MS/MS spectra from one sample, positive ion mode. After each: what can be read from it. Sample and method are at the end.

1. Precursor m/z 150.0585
56.050 83 C3H6N+ (loss of C2H6O2S)
59.073 10
61.011 24 C2H5S+ (loss of C3H7NO2)
72.045 8 C3H6NO+ (loss of C2H6OS)
74.060 8 C3H8NO+ (loss of C2H4OS)
82.014 12
86.993 10
87.044 20 C4H7O2+ (loss of CH5NS)
89.060 26 C4H9O2+ (loss of CH3NS)
94.065 9
100.024 33
102.055 30 C4H8NO2+ (loss of CH4S)
104.053 100 C4H10NS+ (loss of CH2O2)
105.003 14
110.009 19
128.020 77
132.066 9
133.032 75 C5H9O2S+ (loss of NH3)
Annotation?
C5H11NO2S, seen as [M+H]+; assigned to Methionine, CSCCC(N)C(=O)O. (p = 0.90). RT = 0.5 min.
Structure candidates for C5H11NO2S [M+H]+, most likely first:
- 0.90 Methionine, CSCCC(N)C(=O)O
- 0.10 something else

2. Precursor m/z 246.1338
72.081 32 C4H10N+
84.045 25 C4H6NO+
84.081 8 C5H10N+
86.097 79 C5H12N+
87.032 9
98.097 7 C6H12N+
99.044 9 C5H7O2+
114.055 8 C5H8NO2+
118.086 25 C5H12NO2+
131.058 22
182.118 24 C10H16NO2+ (loss of CH2O2 + H2O)
183.113 56
200.129 100 C10H18NO3+ (loss of CH2O2)
201.132 11
218.139 14 C10H20NO4+ (loss of CO)
228.123 48 C11H18NO4+ (loss of H2O)
229.118 29
246.134 39 precursor
Identity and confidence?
Ion formula C11H20NO5+; adduct and structure open. (p = 0.95). RT = 0.4 min

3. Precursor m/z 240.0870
55.055 11 C4H7+
70.066 5 C4H8N+
83.049 5 C5H7O+
84.081 9 C5H10N+
101.060 21 C5H9O2+
110.060 5 C6H8NO+
112.039 4 C5H6NO2+
130.087 5
140.035 100 C6H6NO3+
141.038 7
175.123 5
194.082 5 C10H12NO3+ (loss of CH2O2)
200.077 4
205.134 12
223.108 6
223.144 6
224.091 5
240.087 18 precursor
Best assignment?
C11H14NO5+; most likely C11H13NO5 as [M+H]+. No structure assigned. Likely class: Pyridines and derivatives. (p = 0.94). RT = 0.4 min

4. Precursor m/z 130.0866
70.065 13 C4H8N+ (loss of C2H4O2)
84.045 33 C4H6NO+ (loss of C2H6O)
84.081 100 C5H10N+ (loss of CH2O2)
85.084 5
112.087 2
130.087 50 precursor
Which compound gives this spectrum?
Ion formula C6H12NO2+; adduct and structure open. (p = 1.00). RT = 0.3 min

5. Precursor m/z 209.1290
55.055 2 C4H7+
81.034 2 C5H5O+
83.049 1 C5H7O+
87.044 2 C4H7O2+
101.060 4 C5H9O2+
105.034 1 C7H5O+
110.060 9 C6H8NO+ (loss of C5H9NO)
120.081 2 C8H10N+ (loss of C3H7NO2)
121.065 7 C8H9O+ (loss of C3H8N2O)
121.084 2
147.048 2
148.112 4 C10H14N+ (loss of CH3NO2)
149.060 4 C9H9O2+ (loss of C2H8N2)
164.071 4 C9H10NO2+ (loss of C2H7N)
192.102 4 C11H14NO2+ (loss of NH3)
193.098 1 C10H13N2O2+ (loss of CH4)
193.134 4
209.129 100 precursor
What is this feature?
Ion formula C11H17N2O2+; adduct and structure open. (p = 0.96). RT = 0.5 min

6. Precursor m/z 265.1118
81.045 3
84.081 15 C5H10N+
86.097 9 C5H12N+
116.071 3
122.072 100 C6H8N3+
123.075 6
130.087 9
137.108 4
144.048 24 C6H10NOS+
182.118 7
200.129 30
201.132 7
218.139 8
228.123 14
229.127 3
246.134 23
247.137 6
248.113 4
Identity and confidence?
Ion formula C12H17N4OS+; adduct and structure open. (p = 1.00). RT = 0.3 min

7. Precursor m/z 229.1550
70.065 14 C4H8N+
72.081 9 C4H10N+
98.060 6 C5H8NO+
99.044 4 C5H7O2+
115.087 5 C5H11N2O+
132.012 5
138.103 4
142.087 7 C7H12NO2+ (loss of C4H9NO)
142.123 8 C8H16NO+ (loss of C3H5NO2)
151.123 7 C9H15N2+ (loss of C2H6O3)
159.076 5 C6H11N2O3+ (loss of C5H10)
170.118 5 C9H16NO2+ (loss of C2H5NO)
181.134 11 C10H17N2O+ (loss of CH4O2)
184.108 9
211.108 6
211.144 12 C11H19N2O2+ (loss of H2O)
212.092 7
229.155 100 precursor
What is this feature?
Ion formula C11H21N2O3+; adduct and structure open. (p = 0.90). RT = 0.4 min

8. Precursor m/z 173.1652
69.070 6 C5H9+
71.049 7 C4H7O+
72.081 11 C4H10N+
86.097 100 C5H12N+ (loss of C4H9NO)
87.100 5
95.060 5
97.065 12
100.076 9 C5H10NO+ (loss of C4H11N)
103.123 8 C5H15N2+ (loss of C4H6O)
111.081 11
114.092 51 C6H12NO+ (loss of C3H9N)
115.076 13
128.107 6 C7H14NO+ (loss of C2H7N)
129.055 6
131.118 29 C6H15N2O+ (loss of C3H6)
139.076 13
156.138 45 C9H18NO+ (loss of NH3)
173.165 54 precursor
What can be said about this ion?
C9H21N2O+; most likely C9H20N2O as [M+H]+. No structure assigned. Likely class: Carboximidic acids and derivatives. (p = 0.94). RT = 0.5 min

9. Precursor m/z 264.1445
86.097 24 C5H12N+
87.032 5
88.039 5 C3H6NO2+
122.072 9
131.058 16
132.102 6 C6H14NO2+
164.107 5 C10H14NO+
182.118 20 C10H16NO2+ (loss of CH6O4)
190.071 4 C7H12NO5+ (loss of C4H10O)
200.129 100 C10H18NO3+ (loss of CH2O2 + H2O)
201.132 10
210.113 5 C11H16NO3+ (loss of 3 H2O)
218.139 26 C10H20NO4+ (loss of CH2O2)
228.123 68 C11H18NO4+ (loss of 2 H2O)
229.127 8
246.134 89 C11H20NO5+ (loss of H2O)
247.137 12
264.144 5 precursor
What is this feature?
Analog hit: a known compound | CC(C)CC(NC(C=O)C(O)C(O)C(O)CO)C(=O)O | [M+H]+ | delta -30.0106 | -CH2O. Likely C11H21NO6, observed as [M+H]+. The formula is firmer than the structure. RT = 0.4 min

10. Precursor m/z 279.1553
81.034 32 C5H5O+
84.081 100 C5H10N+
98.060 15 C5H8NO+
112.896 66
122.925 12
128.071 94 C6H10NO2+
130.087 50 C6H12NO2+
147.113 13 C6H15N2O2+
151.951 12
165.967 12
180.066 13 C9H10NO3+ (loss of C2H13NO3)
195.978 63
196.878 24
212.852 82
225.124 51 C11H17N2O3+ (loss of 3 H2O)
243.134 17 C11H19N2O4+ (loss of 2 H2O)
262.092 12
279.155 36 precursor
What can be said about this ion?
C11H23N2O6+; most likely C11H22N2O6 as [M+H]+. No structure assigned. Likely class: Carboxylic acids and derivatives. (p = 0.96). RT = 0.2 min.
Structure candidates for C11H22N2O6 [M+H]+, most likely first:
- 0.43 NC(CCCCNCC(=O)C(O)C(O)CO)C(=O)O
- 0.11 NC(CCCCNCC1(O)OCC(O)C1O)C(=O)O
- 0.46 something else

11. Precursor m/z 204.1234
69.070 8 C5H9+
84.045 13 C4H6NO+
88.076 6 C4H10NO+
90.055 20 C3H8NO2+
98.097 10 C6H12N+
102.055 10 C4H8NO2+
126.055 5 C6H8NO2+ (loss of C3H10O2)
130.050 36 C5H8NO3+ (loss of C4H10O)
138.055 6 C7H8NO2+ (loss of C2H10O2)
140.071 4 C7H10NO2+ (loss of C2H8O2)
144.066 7 C6H10NO3+ (loss of C3H8O)
148.061 11 C5H10NO4+ (loss of C4H8)
158.118 100 C8H16NO2+ (loss of CH2O2)
159.121 10
186.059 6
186.077 6
186.113 5 C9H16NO3+ (loss of H2O)
204.124 6 precursor
What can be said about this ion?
Ion formula C9H18NO4+; adduct and structure open. (p = 1.00). RT = 0.5 min

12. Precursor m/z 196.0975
55.055 27 C4H7+
59.050 5 C3H7O+
81.034 4 C5H5O+
83.049 11 C5H7O+
85.029 3
87.044 5 C4H7O2+
96.044 100 C5H6NO+
97.048 5
101.060 63 C5H9O2+ (loss of C5H5NO)
102.063 4
110.060 3
152.071 2
178.050 2
179.118 3
196.097 85 precursor
Identity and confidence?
Ion formula C10H14NO3+; adduct and structure open. (p = 0.99). RT = 0.4 min

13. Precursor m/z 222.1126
58.066 48 C3H8N+
60.081 5 C3H10N+
73.029 8 C3H5O2+
91.054 13 C7H7+
93.070 7 C7H9+
113.964 9
119.049 57 C8H7O+
135.044 14 C8H7O2+ (loss of C4H9NO)
141.959 10
155.975 11
156.982 6
159.969 6
163.039 10 C9H7O3+ (loss of C3H9N)
165.055 7 C9H9O3+ (loss of C3H7N)
178.123 39 C11H16NO+ (loss of CO2)
179.126 6
200.973 9
222.113 100 precursor
Identity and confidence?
Ion formula C12H16NO3+; adduct and structure open. (p = 1.00). RT = 0.1 min

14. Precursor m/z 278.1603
70.065 10 C4H8N+
84.081 26 C5H10N+
85.029 14 C4H5O2+
86.097 29 C5H12N+
116.071 30 C5H10NO2+
128.071 16 C6H10NO2+
130.087 15 C6H12NO2+
145.074 20
196.134 12 C11H18NO2+ (loss of CH6O4)
214.144 99 C11H20NO3+ (loss of CH2O2 + H2O)
215.148 14
216.123 11 C10H18NO4+ (loss of C2H6O2)
232.155 26 C11H22NO4+ (loss of CH2O2)
242.139 62 C12H20NO4+ (loss of 2 H2O)
244.118 10 C11H18NO5+ (loss of CH6O)
260.150 100 C12H22NO5+ (loss of H2O)
261.153 12
262.129 20 C11H20NO6+ (loss of CH4)
What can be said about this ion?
C12H24NO6+; most likely C12H23NO6 as [M+H]+. No structure assigned. (p = 0.88). RT = 0.5 min

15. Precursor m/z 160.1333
55.055 8 C4H7+
60.081 25 C3H10N+
69.070 11 C5H9+ (loss of C3H9NO2)
70.065 17 C4H8N+ (loss of C4H10O2)
85.065 7 C5H9O+ (loss of C3H9NO)
97.065 22 C6H9O+ (loss of C2H9NO)
98.060 8 C5H8NO+ (loss of C3H10O)
100.039 7
100.076 19 C5H10NO+ (loss of C3H8O)
101.060 37 C5H9O2+ (loss of C3H9N)
113.060 5
113.071 10
113.964 20
114.055 4
125.060 4
131.975 6
142.087 13
160.133 100 precursor
What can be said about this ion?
Ion formula C8H18NO2+; adduct and structure open. (p = 0.99). RT = 0.4 min

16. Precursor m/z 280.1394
72.081 22 C4H10N+
81.034 12 C5H5O+
84.081 22 C5H10N+
97.029 13 C5H5O2+
118.086 21 C5H12NO2+
128.071 10 C6H10NO2+
130.087 22 C6H12NO2+
180.066 13 C9H10NO3+
196.097 10 C10H14NO3+ (loss of CH8O4)
198.113 11 C10H16NO3+ (loss of CH6O4)
216.123 45 C10H18NO4+ (loss of CH2O2 + H2O)
226.071 10
234.134 10 C10H20NO5+ (loss of CH2O2)
244.082 10
244.118 46 C11H18NO5+ (loss of 2 H2O)
262.092 15
262.129 100 C11H20NO6+ (loss of H2O)
263.132 13
Annotation?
C11H22NO7+; most likely C11H21NO7 as [M+H]+. No structure assigned. (p = 1.00). RT = 0.3 min.
Structure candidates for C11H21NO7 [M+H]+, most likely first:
- 0.14 CC(C)C(NCC(=O)C(O)C(O)C(O)CO)C(=O)O
- 0.11 N-(1-Deoxy-1-fructosyl)valine, CC(C)C(NCC1(O)OC(CO)C(O)C1O)C(=O)O
- 0.09 N-(1-deoxy-fructopyranos-1-yl)-valine betaine, CC(C)C(NCC1(O)OCC(O)C(O)C1O)C(=O)O
- 0.66 something else

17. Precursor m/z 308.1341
69.034 82 C4H5O+
70.065 17
81.034 33 C5H5O+
83.049 42 C5H7O+
84.081 42
85.029 27 C4H5O2+
86.097 26
99.044 20 C5H7O2+
109.029 49 C6H5O2+
111.044 64 C6H7O2+
127.039 100 C6H7O3+
128.071 17
129.055 85 C6H9O3+
130.087 30
147.065 18 C6H11O4+
165.076 21 C6H13O5+
175.060 17 C7H11O5+
263.103 17
Annotation?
Ion formula C12H22NO8+; adduct and structure open. (p = 0.99). RT = 0.5 min

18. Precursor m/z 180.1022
131.049 2
134.097 100 C9H12N+ (loss of CH2O2)
135.100 10
136.076 3
162.091 4 C10H12NO+ (loss of H2O)
164.071 2
180.102 20 precursor
What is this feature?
Ion formula C10H14NO2+; adduct and structure open. Likely class: Carboxylic acids and derivatives. (p = 1.00). RT = 0.5 min

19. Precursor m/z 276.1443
84.045 16 C4H6NO+
86.060 20 C4H8NO+
86.097 62 C5H12N+
88.039 29 C3H6NO2+
97.029 21 C5H5O2+
126.055 25 C6H8NO2+
127.039 17 C6H7O3+
132.102 40 C6H14NO2+
138.055 100 C7H8NO2+
144.066 23 C6H10NO3+
144.102 15 C7H14NO2+
168.066 15
210.113 18 C11H16NO3+ (loss of CH6O3)
212.129 32 C11H18NO3+ (loss of CH2O2 + H2O)
230.139 96 C11H20NO4+ (loss of CH2O2)
248.149 14 C11H22NO5+ (loss of CO)
258.134 99 C12H20NO5+ (loss of H2O)
276.144 78 precursor
What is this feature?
Ion formula C12H22NO6+; adduct and structure open. Likely class: Carboxylic acids and derivatives. (p = 1.00). RT = 0.4 min.
Structure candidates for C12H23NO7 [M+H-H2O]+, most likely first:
- 0.25 CC(C)CC(NC(C=O)C(O)C(O)C(O)CO)C(=O)O
- 0.06 CC(C)CC(NCC(=O)C(O)C(O)C(O)CO)C(=O)O
- 0.69 something else

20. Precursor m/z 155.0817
72.081 6 C4H10N+ (loss of C3HNO2)
85.076 7 C4H9N2+ (loss of C3H2O2)
95.060 46 C5H7N2+ (loss of C2H4O2)
96.064 3
109.076 6 C6H9N2+ (loss of CH2O2)
110.071 23
110.097 2
112.087 3
126.055 2
136.076 4
137.071 100 C7H9N2O+ (loss of H2O)
138.055 5 C7H8NO2+ (loss of NH3)
138.075 8
138.092 2
155.082 40 precursor
Annotation?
Ion formula C7H11N2O2+; adduct and structure open. (p = 1.00). RT = 0.3 min

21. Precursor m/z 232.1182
70.066 19 C4H8N+
72.081 65 C4H10N+
84.081 62 C5H10N+
116.071 39 C5H10NO2+
130.087 31 C6H12NO2+
131.058 16
144.102 15 C7H14NO2+ (loss of C3H4O3)
158.081 22 C7H12NO3+ (loss of C3H6O2)
168.102 40 C9H14NO2+ (loss of CH2O2 + H2O)
170.081 18 C8H12NO3+ (loss of C2H6O2)
172.097 15 C8H14NO3+ (loss of C2H4O2)
186.113 98 C9H16NO3+ (loss of CH2O2)
188.092 15 C8H14NO4+ (loss of C2H4O)
204.123 15 C9H18NO4+ (loss of CO)
214.108 67 C10H16NO4+ (loss of H2O)
216.087 16 C9H14NO5+ (loss of CH4)
216.123 19
232.118 100 precursor
What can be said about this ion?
Ion formula C10H18NO5+; adduct and structure open. (p = 0.99). RT = 0.3 min

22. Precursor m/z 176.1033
60.056 4
70.065 57 C4H8N+
71.069 3
84.045 3
84.081 5
87.044 3
98.060 3
113.071 57 C5H9N2O+ (loss of CH5NO2)
114.055 11 C5H8NO2+ (loss of CH6N2O)
114.074 3
115.087 23 C5H11N2O+ (loss of CH3NO2)
116.071 17 C5H10NO2+ from *CCCC(N)C(=O)O
130.087 6
141.066 3 C6H9N2O2+ (loss of H2O + NH3)
158.081 3
159.077 100 C6H11N2O3+ (loss of NH3)
160.080 7
176.103 3 precursor
Annotation?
Citrulline, C6H13N3O3, [M+H]+, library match (level 2). SMILES NC(=O)NCCCC(N)C(=O)O. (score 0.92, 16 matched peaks). RT = 0.3 min

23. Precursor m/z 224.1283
58.066 13 C3H8N+
60.081 10 C3H10N+
73.029 7 C3H5O2+
79.054 7 C6H7+
93.070 29 C7H9+
113.964 14
119.050 5 C8H7O+
121.065 20 C8H9O+
137.965 6
141.959 20
155.975 12
156.983 7
159.970 10
165.055 47 C9H9O3+ (loss of C3H9N)
166.058 5
177.957 8
200.973 13
224.128 100 precursor
What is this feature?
Ion formula C12H18NO3+; adduct and structure open. (p = 1.00). RT = 0.1 min

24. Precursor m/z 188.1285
72.081 12 C4H10N+
84.045 23 C4H6NO+
84.081 17 C5H10N+
86.060 14 C4H8NO+
86.097 13 C5H12N+
95.049 17 C6H7O+ (loss of C3H11NO2)
102.091 10 C5H12NO+ (loss of C4H6O2)
113.060 13 C6H9O2+ (loss of C3H9NO)
124.076 17 C7H10NO+ (loss of C2H8O2)
130.050 9 C5H8NO3+ (loss of C4H10)
130.087 12 C6H12NO2+ (loss of C3H6O)
142.087 15 C7H12NO2+ (loss of C2H6O)
142.123 100 C8H16NO+ (loss of CH2O2)
143.126 10
144.102 26 C7H14NO2+ (loss of C2H4O)
153.091 9 C9H13O2+ (loss of H2O + NH3)
170.081 31
188.128 15 precursor
Which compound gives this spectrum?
C9H18NO3+; most likely C9H17NO3 as [M+H]+. No structure assigned. (p = 0.93). RT = 0.5 min

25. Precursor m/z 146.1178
60.081 38 C3H10N+ (loss of C4H6O2)
70.065 3
72.081 9 C4H10N+ (loss of C3H6O2)
84.045 75 C4H6NO+ (loss of C3H10O)
84.081 91 C5H10N+ (loss of C2H6O2)
86.060 63 C4H8NO+ (loss of C3H8O)
87.044 68 C4H7O2+ (loss of C3H9N)
100.039 3
100.076 9 C5H10NO+ (loss of C2H6O)
100.112 8 C6H14N+ (loss of CH2O2)
101.060 3
102.055 22 C4H8NO2+ (loss of C3H8)
104.071 3
128.071 24
128.107 3
130.050 33
130.087 44 C6H12NO2+ (loss of CH4)
146.118 100 precursor
Identity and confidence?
Ion formula C7H16NO2+; adduct and structure open. (p = 0.99). RT = 0.4 min

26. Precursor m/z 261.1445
70.066 3 C4H8N+
72.081 4 C4H10N+
84.045 4 C4H6NO+
84.081 18 C5H10N+
86.097 100 C5H12N+
87.100 5
102.055 3 C4H8NO2+
116.071 5 C5H10NO2+
128.071 2
130.050 7 C5H8NO3+
130.087 9 C6H12NO2+
132.102 3
148.061 25 C5H10NO4+
215.139 4 C10H19N2O3+ (loss of CH2O2)
216.123 6
243.134 3 C11H19N2O4+ (loss of H2O)
244.118 7
261.145 14 precursor
Which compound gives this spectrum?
Tentative: Leu-Glu (C11H20N2O5, [M+H]+), CC(C)CC(N)C(=O)NC(CCC(=O)O)C(=O)O, or a close isomer. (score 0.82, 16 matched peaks). RT = 0.4 min

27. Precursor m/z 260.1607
83.061 33 C4H7N2+
84.045 41 C4H6NO+
86.060 18 C4H8NO+
86.097 82 C5H12N+
95.060 22 C5H7N2+
114.055 14 C5H8NO2+
129.066 22 C5H9N2O2+
132.102 28 C6H14NO2+
142.050 18 C6H8NO3+
143.118 50 C7H15N2O+
152.071 30 C8H10NO2+
196.061 17
196.145 21 C10H18N3O+ (loss of CH2O2 + H2O)
197.129 64 C10H17N2O2+ (loss of CH5NO2)
214.144 18
242.066 20
242.150 100 C11H20N3O3+ (loss of H2O)
243.134 37 C11H19N2O4+ (loss of NH3)
Identity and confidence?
C11H22N3O4+; most likely C11H21N3O4 as [M+H]+. No structure assigned. (p = 0.94). RT = 0.6 min.
Structure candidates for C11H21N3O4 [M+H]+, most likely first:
- 0.10 Gln-Ile, CCC(C)C(NC(=O)C(N)CCC(N)=O)C(=O)O
- 0.06 Gln-Leu, CC(C)CC(NC(=O)C(N)CCC(N)=O)C(=O)O
- 0.84 something else

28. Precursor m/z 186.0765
84.045 13 C4H6NO+
98.060 7 C5H8NO+ (loss of C3H4O3)
98.097 7 C6H12N+ (loss of C2O4)
112.076 19 C6H10NO+ (loss of C2H2O3)
116.071 6 C5H10NO2+ (loss of C3H2O2)
123.081 5
126.055 8 C6H8NO2+ (loss of C2H4O2)
128.071 6 C6H10NO2+ (loss of C2H2O2)
140.071 100 C7H10NO2+ (loss of CH2O2)
140.107 22
141.074 7
142.087 5 C7H12NO2+ (loss of CO2)
142.123 11
167.053 5
167.118 14
169.061 6
170.081 13
186.076 14 precursor
What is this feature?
Ion formula C8H12NO4+; adduct and structure open. (p = 1.00). RT = 0.4 min.
Structure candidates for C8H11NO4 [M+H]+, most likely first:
- 0.23 1-(2-oxopropanoyl)pyrrolidine-2-carboxylic acid, CC(=O)C(=O)N1CCCC1C(=O)O
- 0.77 something else

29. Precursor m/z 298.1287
91.054 15 C7H7+
120.081 39 C8H10N+
130.066 11 C9H8N+
131.058 18
132.081 17 C9H10N+
144.081 10 C10H10N+
156.081 12 C11H10N+
166.087 9 C9H12NO2+
198.092 15 C13H12NO+
216.102 17 C13H14NO2+ (loss of CH6O4)
234.113 93 C13H16NO3+ (loss of CH2O2 + H2O)
235.116 14
244.097 8 C14H14NO3+ (loss of 3 H2O)
252.123 12 C13H18NO4+ (loss of CH2O2)
262.108 88 C14H16NO4+ (loss of 2 H2O)
263.111 15
280.118 100 C14H18NO5+ (loss of H2O)
281.122 17
What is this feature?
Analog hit: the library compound | O=CC(NC(Cc1ccccc1)C(=O)O)C(O)C(O)C(O)CO | [M+H]+ | delta -30.0106 | -CH2O. Ion C14H20NO6+, neutral C14H19NO6. The formula is firmer than the structure. RT = 0.6 min

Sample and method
Species: Homo sapiens
MS platform: Q Exactive
Study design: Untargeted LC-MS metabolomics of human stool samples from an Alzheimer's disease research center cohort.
Material: stool
Dataset: U19 Stanford ADRC Samples
